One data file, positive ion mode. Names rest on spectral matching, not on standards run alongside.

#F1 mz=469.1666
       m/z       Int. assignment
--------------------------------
  138.9999          6 C4H4NaO4+
  149.0228          8  C8H5O3+
  159.0647          9 C7H11O4+
  193.0489        100 C10H9O4+
  237.0737          6
  255.0834         58 C10H16NaO6+
  295.1166         41 C15H19O6+ (C5H11NaO5 lost)
  353.0834         39 C14H18NaO9+ (C6H12O2 lost)
  353.1553         17 C16H26NaO7+ (C4H4O4 lost)
  469.1663         72 C20H30NaO11+ (precursor)
Call: C20H30NaO11+; most likely C20H30O11 as [M+Na]+. No structure assigned. Likely class: Carboxylic acids and derivatives. Observed at 650 s.

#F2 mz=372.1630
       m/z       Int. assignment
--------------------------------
   73.0280          4  C3H5O2+
  177.0539          3
  193.0490         26 C10H9O4+ (C7H17NO4 lost)
  237.0751          5 C12H13O5+ (C5H13NO3 lost)
  253.0700          6 C12H13O6+ (C5H13NO2 lost)
  255.0854          7 C12H15O6+ (C5H11NO2 lost)
  279.0855        100 C14H15O6+ (C3H11NO2 lost)
  281.1011         22 C14H17O6+ (C3H9NO2 lost)
  323.1115         48 C16H19O7+ (CH7NO lost)
  340.1378         10 C16H22NO7+ (CH4O lost)
Call: C17H26NO8+; most likely C17H22O8 as [M+NH4]+. No structure assigned. Observed at 647 s.

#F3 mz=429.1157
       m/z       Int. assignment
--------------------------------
  149.0230         28  C8H5O3+
  175.0386          6 C10H7O3+
  193.0490         24 C10H9O4+
  219.0646          2
  341.0646         28 C18H13O7+ (C4H8O2 lost)
  359.0752         36 C18H15O8+ (C4H6O lost)
  385.0908        100 C20H17O8+ (C2H4O lost)
  429.1168         89 C22H21O9+ (precursor)
Call: Ion formula C22H21O9+; adduct and structure open. Likely class: Carboxylic acids and derivatives. Observed at 654 s.

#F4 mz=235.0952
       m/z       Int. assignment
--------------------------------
   69.0694         20 C5H9+ (C8H6O4 lost)
  149.0228        100 C8H5O3+ (C5H10O lost)
  167.0333          6 C8H7O4+ (C5H8 lost)
  235.0952         62 C13H15O4+ (precursor)
Call: Ion formula C13H15O4+; adduct and structure open. Possibly formed in the source. Observed at 652 s.

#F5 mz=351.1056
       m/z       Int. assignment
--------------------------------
   69.0694          7    C5H9+
  101.0593        100  C5H9O2+
  149.0229         22  C8H5O3+
  167.0338          4
  235.0959         52 C13H15O4+ (C4H4O4 lost)
  259.1310          3
  273.1476          4
  287.1621          3
  305.1764          4
  333.1718          4
Call: Best ion formula, uncertain: C17H19O8+. Observed at 654 s.

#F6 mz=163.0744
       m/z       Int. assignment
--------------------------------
  105.0329         84 C7H5O+ (C3H6O lost)
  163.0745        100 C10H11O2+ (precursor)
Call: Ion formula C10H11O2+; adduct and structure open. Observed at 662 s.
Structure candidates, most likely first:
- Allyl benzoate, C=CCOC(=O)c1ccccc1 as [M+H]+: 38%
- Benzoylacetone, CC(=O)CC(=O)c1ccccc1 as [M+H]+: 11%
- 3-hydroxypropyl benzoate, O=C(OCCCO)c1ccccc1 as [M+H-H2O]+: 6%
- something else: 45%

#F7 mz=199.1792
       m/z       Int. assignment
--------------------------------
   74.0960         39 C4H12N+ (C7H11NO lost)
   83.0851          1
  100.0752         21 C5H10NO+ (C6H13N lost)
  117.1018          2 C5H13N2O+ (C6H10 lost)
  199.1798        100 C11H23N2O+ (precursor)
Call: C11H23N2O+; most likely C11H22N2O as [M+H]+. No structure assigned. Observed at 655 s.
Structure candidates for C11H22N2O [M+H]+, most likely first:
- 3-cyclohexyl-1,1-diethylurea, CCN(CC)C(=O)NC1CCCCC1: 20%
- something else: 80%

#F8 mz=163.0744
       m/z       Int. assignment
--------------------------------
  105.0329         72 C7H5O+ (C3H6O lost)
  135.0800          2
  163.0744        100 C10H11O2+ (precursor)
Call: Ion formula C10H11O2+; adduct and structure open. Observed at 646 s.

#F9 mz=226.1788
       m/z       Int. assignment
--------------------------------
   81.0694          4 C6H9+ (C7H15NO2 lost)
   83.0851          4 C6H11+ (C7H13NO2 lost)
   95.0850          4 C7H11+ (C6H13NO2 lost)
  163.1476         17 C12H19+ (CH5NO2 lost)
  173.1320          4 C13H17+ (2 H2O + NH3 lost)
  180.1741         30 C12H22N+ (CH2O2 lost)
  181.1580          8 C12H21O+ (CH3NO lost)
  198.1846         10 C12H24NO+ (CO lost)
  208.1689         10 C13H22NO+ (H2O lost)
  226.1794        100 C13H24NO2+ (precursor)
Call: Ion formula C13H24NO2+; adduct and structure open. Observed at 663 s.

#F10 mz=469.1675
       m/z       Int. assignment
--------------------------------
  149.0227         32  C8H5O3+
  157.0489         23  C7H9O4+
  159.0646         23 C7H11O4+
  189.0539         13 C11H9O3+
  193.0488         97 C10H9O4+
  207.0643         66 C11H11O4+
  255.0852         22 C12H15O6+
  295.1165        100 C15H19O6+ (C7H10O5 lost)
  309.1317         15 C16H21O6+ (C6H8O5 lost)
  393.1166         14 C19H21O9+ (C3H8O2 lost)
Call: Ion formula C22H29O11+; adduct and structure open. Observed at 662 s.

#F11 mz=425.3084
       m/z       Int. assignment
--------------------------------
   57.0331          6   C3H5O+
   59.0487        100   C3H7O+
   99.0799          6  C6H11O+
  101.0956          2
  115.0747          7 C6H11O2+
  117.0904         92 C6H13O2+
  135.1007          3
  175.1320         18 C9H19O3+
  233.1732          3 C12H25O4+ (C9H20O4 lost)
Call: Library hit: PPG (7); C21H44O8; [M+H]+; CC(O)COC(C)COC(C)COC(C)COC(C)COC(C)COC(C)CO. A positional isomer or stereoisomer could give the same spectrum. (Organic oxygen compounds > Organooxygen compounds). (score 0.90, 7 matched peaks). Observed at 664 s.

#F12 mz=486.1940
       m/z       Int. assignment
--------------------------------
  117.0541         42  C5H9O3+
  131.0700          2
  149.0227          5  C8H5O3+
  193.0489        100 C10H9O4+
  207.0645         15 C11H11O4+
  237.0749          7 C12H13O5+
  309.0954          5 C15H17O7+ (C7H15NO4 lost)
Call: Best ion formula, uncertain: C22H32NO11+. Observed at 655 s.

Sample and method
Source given for the study: environmental samples
Acquired on: LTQ Orbitrap Elite
Extract: solid phase extraction, PPL 200 mg
Material: bulk seawater dissolved organic matter
Dataset: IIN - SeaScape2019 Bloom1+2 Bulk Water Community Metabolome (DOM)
